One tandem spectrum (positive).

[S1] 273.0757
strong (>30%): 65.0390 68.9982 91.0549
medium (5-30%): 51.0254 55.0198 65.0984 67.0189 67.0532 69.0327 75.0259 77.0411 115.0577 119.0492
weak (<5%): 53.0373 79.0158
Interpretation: Level 2: naringenin | C15H12O5 | [M+H]+ | O=C1CC(c2ccc(O)cc2)Oc2cc(O)cc(O)c21 A positional isomer or stereoisomer could give the same spectrum. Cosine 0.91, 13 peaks.
Peak assignments: 119.0492: C8H7O+; 91.0549: C7H7+ benzyl/tropylium; 69.0327: C4H5O+; 65.0390: C5H5+

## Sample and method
Species: Ginkgo biloba
Acquired on: 6520B Q-TOF LC/MS
Study design: A spectral library of purified compounds isolated from Ginkgo biloba leaf, each run being one pure compound measured by MS/MS. There is no experimental comparison between conditions.
Preparation in this study: Purified compounds analysed by LC-ESI MS/MS on an Agilent 6520B Q-TOF in positive ionization mode, isolated precursor acquisition.
This injection: material: naringenin; run type: standard
Dataset: MS/MS spectra of 48 purified compounds from Ginkgo Biloba
Tags: Purified compounds from Ginkgo Biloba
